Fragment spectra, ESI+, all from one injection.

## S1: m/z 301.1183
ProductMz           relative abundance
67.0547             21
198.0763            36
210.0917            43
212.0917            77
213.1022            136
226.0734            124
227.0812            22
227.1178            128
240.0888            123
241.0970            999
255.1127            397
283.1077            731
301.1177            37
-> Ion formula C16H17N2O4+; adduct and structure open. Eluted at 6.1 min.
Peaks: 210.0917: C14H12NO+; 212.0917: C10H14NO4+; 213.1022: C13H13N2O+; 226.0734: C13H10N2O2+•; 227.1178: C14H15N2O+; 241.0970: C14H13N2O2+; 255.1127: C15H15N2O2+; 283.1077: C16H15N2O3+; 301.1177: C16H17N2O4+ precursor

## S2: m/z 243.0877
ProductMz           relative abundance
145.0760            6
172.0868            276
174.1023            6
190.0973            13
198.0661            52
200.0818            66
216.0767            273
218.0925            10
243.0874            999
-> Putatively lumichrome (C12H10N4O2, [M+H]+): Cc1cc2nc3nc(O)nc(O)c3nc2cc1C. Belongs to Organoheterocyclic compounds / Pteridines and derivatives. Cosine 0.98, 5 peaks. Eluted at 6.1 min.
Peaks: 172.0868: C10H10N3+; 198.0661: C11H8N3O+; 200.0818: C11H10N3O+; 216.0767: C11H10N3O2+; 243.0874: C12H11N4O2+ precursor

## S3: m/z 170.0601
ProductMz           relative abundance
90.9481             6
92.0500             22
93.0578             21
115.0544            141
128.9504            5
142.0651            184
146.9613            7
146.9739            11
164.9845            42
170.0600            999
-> Ion formula C11H8NO+; adduct and structure open. Eluted at 6.2 min.
Peaks: 115.0544: C9H7+; 142.0651: C10H8N+; 170.0600: C11H8NO+ precursor

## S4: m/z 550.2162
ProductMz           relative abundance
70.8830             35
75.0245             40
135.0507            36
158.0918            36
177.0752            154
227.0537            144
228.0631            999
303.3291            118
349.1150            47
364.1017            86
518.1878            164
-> C26H29FN9O2S+ fits the precursor and fragments; [M+H]+ of C26H28FN9O2S. Structure not assigned. Eluted at 6.3 min.
Peaks: 75.0245: C3H4FO+; 177.0752: C8H14FOS+; 228.0631: C9H6N7O+; 518.1878: C25H25FN9OS+

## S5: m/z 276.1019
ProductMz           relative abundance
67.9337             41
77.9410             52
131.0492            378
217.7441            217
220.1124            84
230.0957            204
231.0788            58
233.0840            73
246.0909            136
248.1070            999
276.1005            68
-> Ion formula C18H14NO2+; adduct and structure open. Eluted at 6.4 min.
Peaks: 131.0492: C9H7O+; 220.1124: C16H14N+; 246.0909: C17H12NO+; 248.1070: C17H14NO+; 276.1005: C18H14NO2+ precursor

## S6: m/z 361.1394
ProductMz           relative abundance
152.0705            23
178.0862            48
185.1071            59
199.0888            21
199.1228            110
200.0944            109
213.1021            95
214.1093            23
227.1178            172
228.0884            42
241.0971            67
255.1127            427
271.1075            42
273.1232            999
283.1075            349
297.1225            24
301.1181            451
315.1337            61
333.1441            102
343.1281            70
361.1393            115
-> C18H21N2O6+; most likely C18H20N2O6 as [M+H]+. No structure assigned. Eluted at 6.4 min.
Candidates for C18H20N2O6 [M+H]+, with the chance of each: CC1=C(CCC(=O)O)C(=Cc2[nH]c(C=O)c(C)c2CCC(=O)O)NC1=O (in silico), p=9%; Cc1c(-c2[nH]c(C=O)c(CCC(=O)O)c2C)[nH]c(C=O)c1CCC(=O)O (in silico), p=3%; Cc1c(C=O)[nH]c(-c2[nH]c(C=O)c(C)c2CCC(=O)O)c1CCC(=O)O (in silico), p=3%; other, p=85%
Peaks: 178.0862: C10H12NO2+; 185.1071: C12H13N2+; 199.1228: C13H15N2+; 200.0944: C12H12N2O+•; 213.1021: C13H13N2O+; 227.1178: C14H15N2O+; 241.0971: C14H13N2O2+; 255.1127: C15H15N2O2+; 271.1075: C15H15N2O3+; 273.1232: C15H17N2O3+; 283.1075: C16H15N2O3+; 301.1181: C16H17N2O4+; 315.1337: C17H19N2O4+; 361.1393: C18H21N2O6+ precursor

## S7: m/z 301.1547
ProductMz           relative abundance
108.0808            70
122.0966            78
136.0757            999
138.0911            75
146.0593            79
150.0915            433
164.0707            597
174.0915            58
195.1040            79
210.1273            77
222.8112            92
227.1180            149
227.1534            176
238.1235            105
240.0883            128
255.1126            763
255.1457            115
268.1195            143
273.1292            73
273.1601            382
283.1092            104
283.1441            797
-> Tentative composition C17H21N2O3+. Eluted at 6.5 min.
Peaks: 108.0808: C7H10N+; 122.0966: C8H12N+; 136.0757: C8H10NO+; 138.0911: C8H12NO+; 150.0915: C9H12NO+; 164.0707: C9H10NO2+; 174.0915: C11H12NO+; 210.1273: C15H16N+; 227.1180: C14H15N2O+; 238.1235: C16H16NO+; 255.1126: C15H15N2O2+; 273.1601: C16H21N2O2+; 283.1441: C17H19N2O2+

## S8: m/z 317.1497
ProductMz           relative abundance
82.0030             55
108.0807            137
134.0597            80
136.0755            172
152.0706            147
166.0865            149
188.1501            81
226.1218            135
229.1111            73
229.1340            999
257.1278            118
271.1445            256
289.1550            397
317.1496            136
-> C17H21N2O4+; most likely C17H20N2O4 as [M+H]+. No structure assigned. Eluted at 6.6 min.
Peaks: 108.0807: C7H10N+; 134.0597: C8H8NO+; 136.0755: C8H10NO+; 152.0706: C8H10NO2+; 166.0865: C9H12NO2+; 229.1340: C14H17N2O+; 271.1445: C16H19N2O2+; 289.1550: C16H21N2O3+; 317.1496: C17H21N2O4+ precursor

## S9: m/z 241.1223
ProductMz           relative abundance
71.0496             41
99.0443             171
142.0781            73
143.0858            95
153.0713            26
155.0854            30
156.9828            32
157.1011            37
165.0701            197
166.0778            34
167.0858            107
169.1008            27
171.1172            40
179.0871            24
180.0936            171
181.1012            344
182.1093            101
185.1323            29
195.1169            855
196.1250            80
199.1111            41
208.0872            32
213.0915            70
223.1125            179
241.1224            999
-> Ion formula C16H17O2+; adduct and structure open. Eluted at 6.7 min.
Peaks: 71.0496: C4H7O+; 99.0443: C5H7O2+; 143.0858: C11H11+; 157.1011: C12H13+; 165.0701: C13H9+; 167.0858: C13H11+; 171.1172: C13H15+; 180.0936: C14H12+•; 181.1012: C14H13+; 182.1093: C14H14+•; 195.1169: C15H15+; 213.0915: C14H13O2+; 223.1125: C16H15O+; 241.1224: C16H17O2+ precursor

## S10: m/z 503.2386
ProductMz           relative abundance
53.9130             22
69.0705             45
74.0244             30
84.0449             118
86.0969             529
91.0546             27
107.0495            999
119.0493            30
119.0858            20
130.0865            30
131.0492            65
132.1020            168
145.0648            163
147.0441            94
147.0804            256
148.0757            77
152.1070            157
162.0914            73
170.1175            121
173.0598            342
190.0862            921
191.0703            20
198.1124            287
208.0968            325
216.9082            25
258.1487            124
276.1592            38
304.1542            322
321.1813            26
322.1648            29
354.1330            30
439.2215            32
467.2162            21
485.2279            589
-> C26H35N2O8+; most likely C26H34N2O8 as [M+H]+. No structure assigned. Likely class: Carboxylic acids and derivatives. Eluted at 6.7 min.
Peaks: 69.0705: C5H9+; 84.0449: C4H6NO+; 86.0969: C5H12N+; 107.0495: C7H7O+; 131.0492: C9H7O+; 132.1020: C6H14NO2+; 145.0648: C10H9O+; 147.0441: C9H7O2+; 147.0804: C10H11O+; 148.0757: C9H10NO+; 152.1070: C9H14NO+; 162.0914: C10H12NO+; 170.1175: C9H16NO2+; 173.0598: C11H9O2+; 190.0862: C11H12NO2+; 198.1124: C10H16NO3+; 208.0968: C11H14NO3+; 258.1487: C16H20NO2+; 304.1542: C17H22NO4+; 485.2279: C26H33N2O7+

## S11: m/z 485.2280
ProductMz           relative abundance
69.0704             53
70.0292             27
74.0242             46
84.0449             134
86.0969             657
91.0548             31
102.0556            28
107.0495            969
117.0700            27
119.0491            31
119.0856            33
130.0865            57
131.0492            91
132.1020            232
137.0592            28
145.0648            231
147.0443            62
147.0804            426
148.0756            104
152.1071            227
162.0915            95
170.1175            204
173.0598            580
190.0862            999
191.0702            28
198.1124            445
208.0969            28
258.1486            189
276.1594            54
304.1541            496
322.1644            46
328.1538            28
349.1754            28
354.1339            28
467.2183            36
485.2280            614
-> Tentative composition C26H33N2O7+. Possibly an in-source product of S10. Eluted at 6.7 min.
Peaks: 69.0704: C5H9+; 74.0242: C2H4NO2+; 84.0449: C4H6NO+; 86.0969: C5H12N+; 107.0495: C7H7O+; 130.0865: C6H12NO2+; 131.0492: C9H7O+; 132.1020: C6H14NO2+; 145.0648: C10H9O+; 147.0443: C9H7O2+; 147.0804: C10H11O+; 148.0756: C9H10NO+; 152.1071: C9H14NO+; 162.0915: C10H12NO+; 170.1175: C9H16NO2+; 173.0598: C11H9O2+; 190.0862: C11H12NO2+; 198.1124: C10H16NO3+; 258.1486: C16H20NO2+; 276.1594: C16H22NO3+; 304.1541: C17H22NO4+; 485.2280: C26H33N2O7+ precursor

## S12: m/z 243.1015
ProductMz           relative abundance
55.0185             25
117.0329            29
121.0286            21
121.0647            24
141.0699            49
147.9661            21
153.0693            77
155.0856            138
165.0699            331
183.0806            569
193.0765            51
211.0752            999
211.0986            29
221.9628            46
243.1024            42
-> Ion formula C15H15O3+; adduct and structure open. Eluted at 6.7 min.
Peaks: 141.0699: C11H9+; 153.0693: C12H9+; 155.0856: C12H11+; 165.0699: C13H9+; 183.0806: C13H11O+; 211.0752: C14H11O2+; 243.1024: C15H15O3+ precursor

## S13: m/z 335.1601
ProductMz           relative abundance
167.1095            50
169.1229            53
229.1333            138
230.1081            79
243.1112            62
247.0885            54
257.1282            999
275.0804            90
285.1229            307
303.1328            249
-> C17H23N2O5+; most likely C17H22N2O5 as [M+H]+. No structure assigned. Eluted at 6.8 min.
Peaks: 169.1229: C10H17O2+; 229.1333: C14H17N2O+; 257.1282: C15H17N2O2+

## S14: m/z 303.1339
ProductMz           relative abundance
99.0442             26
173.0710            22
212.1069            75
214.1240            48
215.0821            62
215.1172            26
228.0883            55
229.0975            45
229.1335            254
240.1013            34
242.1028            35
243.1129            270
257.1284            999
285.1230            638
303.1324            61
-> C16H19N2O4+; most likely C16H18N2O4 as [M+H]+. No structure assigned. Eluted at 6.8 min.
Candidates for C16H18N2O4 [M+H]+, with the chance of each: C=CC1=C(C)C(=CC2=C(C)C(CCC(=O)O)C(=O)N2)NC1=O, p=22%; C=CC1=C(C)C(=O)NC1=CC1=C(C)C(CCC(=O)O)C(=O)N1, p=22%; other, p=56%
Peaks: 212.1069: C14H14NO+; 214.1240: C14H16NO+; 215.0821: C12H11N2O2+; 229.0975: C13H13N2O2+; 229.1335: C14H17N2O+; 243.1129: C14H15N2O2+; 257.1284: C15H17N2O2+; 303.1324: C16H19N2O4+ precursor

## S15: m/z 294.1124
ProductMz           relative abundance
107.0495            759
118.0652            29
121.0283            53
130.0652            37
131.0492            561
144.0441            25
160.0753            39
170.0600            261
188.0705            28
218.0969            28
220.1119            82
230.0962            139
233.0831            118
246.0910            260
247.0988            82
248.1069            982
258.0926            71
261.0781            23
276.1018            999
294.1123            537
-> C18H16NO3+; most likely C18H15NO3 as [M+H]+. No structure assigned. Eluted at 6.8 min.
Peaks: 107.0495: C7H7O+; 121.0283: C7H5O2+; 131.0492: C9H7O+; 170.0600: C11H8NO+; 220.1119: C16H14N+; 230.0962: C17H12N+; 233.0831: C16H11NO+•; 246.0910: C17H12NO+; 248.1069: C17H14NO+; 258.0926: C18H12NO+; 276.1018: C18H14NO2+; 294.1123: C18H16NO3+ precursor

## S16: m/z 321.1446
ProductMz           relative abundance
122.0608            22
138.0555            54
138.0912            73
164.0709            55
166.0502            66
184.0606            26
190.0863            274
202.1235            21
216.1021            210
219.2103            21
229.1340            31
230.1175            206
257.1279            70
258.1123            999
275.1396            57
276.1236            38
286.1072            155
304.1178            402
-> Ion formula C16H21N2O5+; adduct and structure open. Eluted at 6.8 min.
Peaks: 138.0555: C7H8NO2+; 138.0912: C8H12NO+; 164.0709: C9H10NO2+; 166.0502: C8H8NO3+; 190.0863: C11H12NO2+; 216.1021: C13H14NO2+; 230.1175: C14H16NO2+; 258.1123: C15H16NO3+; 275.1396: C15H19N2O3+; 286.1072: C16H16NO4+; 304.1178: C16H18NO5+

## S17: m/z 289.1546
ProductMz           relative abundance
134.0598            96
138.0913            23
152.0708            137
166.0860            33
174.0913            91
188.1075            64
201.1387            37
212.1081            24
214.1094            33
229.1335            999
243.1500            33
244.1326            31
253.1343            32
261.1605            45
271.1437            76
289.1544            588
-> Ion formula C16H21N2O3+; adduct and structure open. Eluted at 7.0 min.
Peaks: 134.0598: C8H8NO+; 152.0708: C8H10NO2+; 174.0913: C11H12NO+; 188.1075: C12H14NO+; 229.1335: C14H17N2O+; 261.1605: C15H21N2O2+; 271.1437: C16H19N2O2+; 289.1544: C16H21N2O3+ precursor

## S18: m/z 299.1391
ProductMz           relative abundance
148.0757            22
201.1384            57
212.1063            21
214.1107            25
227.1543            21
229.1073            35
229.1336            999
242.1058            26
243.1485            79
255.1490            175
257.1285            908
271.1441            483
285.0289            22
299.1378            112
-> Ion formula C17H19N2O3+; adduct and structure open. Eluted at 7.0 min.
Peaks: 201.1384: C13H17N2+; 229.1336: C14H17N2O+; 255.1490: C16H19N2O+; 257.1285: C15H17N2O2+; 271.1441: C16H19N2O2+; 299.1378: C17H19N2O3+ precursor

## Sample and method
Organism or sample type: Nodularia sphaerocarpa PCC 7804
MS platform: Q Exactive HF
Extract: solid phase extraction
Material: culture supernatant
Setting: shaking flask culture
Study: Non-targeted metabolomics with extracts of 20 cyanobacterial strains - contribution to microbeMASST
